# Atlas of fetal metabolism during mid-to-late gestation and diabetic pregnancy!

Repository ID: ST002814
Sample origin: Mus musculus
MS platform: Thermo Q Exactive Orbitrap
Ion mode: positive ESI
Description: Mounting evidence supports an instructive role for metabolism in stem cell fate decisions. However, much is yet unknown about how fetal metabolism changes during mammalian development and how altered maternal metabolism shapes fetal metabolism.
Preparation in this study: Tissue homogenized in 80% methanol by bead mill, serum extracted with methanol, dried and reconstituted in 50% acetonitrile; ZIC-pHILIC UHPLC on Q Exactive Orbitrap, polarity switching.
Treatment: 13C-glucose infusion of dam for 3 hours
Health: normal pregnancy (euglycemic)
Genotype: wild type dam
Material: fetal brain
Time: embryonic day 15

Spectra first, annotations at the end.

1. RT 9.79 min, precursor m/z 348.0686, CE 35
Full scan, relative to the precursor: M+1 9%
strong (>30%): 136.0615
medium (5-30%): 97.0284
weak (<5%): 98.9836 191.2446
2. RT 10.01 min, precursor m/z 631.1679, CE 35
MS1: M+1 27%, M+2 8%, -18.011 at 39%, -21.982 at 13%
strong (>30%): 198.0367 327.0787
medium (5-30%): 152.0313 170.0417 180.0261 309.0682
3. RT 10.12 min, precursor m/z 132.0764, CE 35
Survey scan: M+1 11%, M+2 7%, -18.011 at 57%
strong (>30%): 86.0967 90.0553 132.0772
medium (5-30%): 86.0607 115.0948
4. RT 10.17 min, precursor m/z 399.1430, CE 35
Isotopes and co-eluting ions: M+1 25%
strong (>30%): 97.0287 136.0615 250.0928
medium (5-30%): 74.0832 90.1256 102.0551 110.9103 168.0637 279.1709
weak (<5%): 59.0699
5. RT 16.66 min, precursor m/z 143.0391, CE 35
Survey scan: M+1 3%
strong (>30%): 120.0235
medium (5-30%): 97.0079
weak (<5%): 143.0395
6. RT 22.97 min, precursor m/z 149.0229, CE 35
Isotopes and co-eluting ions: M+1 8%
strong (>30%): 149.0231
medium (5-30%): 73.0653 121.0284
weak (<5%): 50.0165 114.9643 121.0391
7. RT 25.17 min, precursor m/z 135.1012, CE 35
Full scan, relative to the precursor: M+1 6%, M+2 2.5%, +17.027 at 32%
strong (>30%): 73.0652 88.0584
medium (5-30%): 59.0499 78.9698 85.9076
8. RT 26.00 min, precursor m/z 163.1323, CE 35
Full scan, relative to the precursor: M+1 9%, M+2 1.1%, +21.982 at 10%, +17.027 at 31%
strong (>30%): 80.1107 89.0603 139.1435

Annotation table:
1 (348.0686): adenosine 5'-monophosphate, Nc1ncnc2c1ncn2C1OC(COP(=O)(O)O)C(O)C1O or a close isomer (C10H14N5O7P, [M+H]+). Likely class: Purine nucleotides.
Ranked candidates for C10H14N5O7P [M+H]+: adenosine 5'-monophosphate, Nc1ncnc2c1ncn2C1OC(COP(=O)(O)O)C(O)C1O 39%; 2'-Adenylic acid, Nc1ncnc2c1ncn2C1OC(CO)C(O)C1OP(=O)(O)O 5%; 3'-AMP, Nc1ncnc2c1ncn2C1OC(CO)C(OP(=O)(O)O)C1O 4%; 7-(5-O-phosphono-ribofuranosyl)-7H-purin-2-amine, N=c1nc2ncn(C3OC(COP(=O)(O)O)C(O)C3O)c2c[nH]1 3%; none of these 49%
Peaks: 97.0284 C5H5O2+
2 (631.1679): Composition C22H32N4NaO16+; not identified further.
3 (132.0764): Likely formula C4H9N3O2 ([M+H]+, ion C4H10N3O2+). Likely class: Carboxylic acids and derivatives.
Ranked candidates for C4H9N3O2 [M+H]+: Creatine, CN(CC(=O)O)C(=N)N 39%; 2-carbamimidamidopropanoic acid, CC(NC(=N)N)C(=O)O 5%; none of these 56%
Peaks: 90.0553 C3H8NO2+; 132.0772 C4H10N3O2+ precursor
4 (399.1430): Composition C15H23N6O5S+; not identified further. Likely class: 5'-deoxyribonucleosides.
Peaks: 97.0287 C5H5O2+; 102.0551 C4H8NO2+; 250.0928 C10H12N5O3+
5 (143.0391): Unknown.
6 (149.0229): Composition C8H5O3+; not identified further. May be an in-source fragment.
Peaks: 121.0284 C7H5O2+; 149.0231 C8H5O3+ precursor
7 (135.1012): Composition C6H15O3+; not identified further.
Ranked candidates for C6H14O3 [M+H]+: Diglyme, COCCOCCOC 11%; 1,2,6-Hexanetriol, OCCCCC(O)CO 8%; 2-(2-Ethoxyethoxy)ethanol, CCOCCOCCO 5%; none of these 76%
Peaks: 59.0499 C3H7O+; 73.0652 C4H9O+
8 (163.1323): Composition C8H19O3+; not identified further.
Ranked candidates for C8H18O3 [M+H]+: Diethylene glycol diethyl ether, CCOCCOCCOCC 29%; none of these 71%
Peaks: 89.0603 C4H9O2+
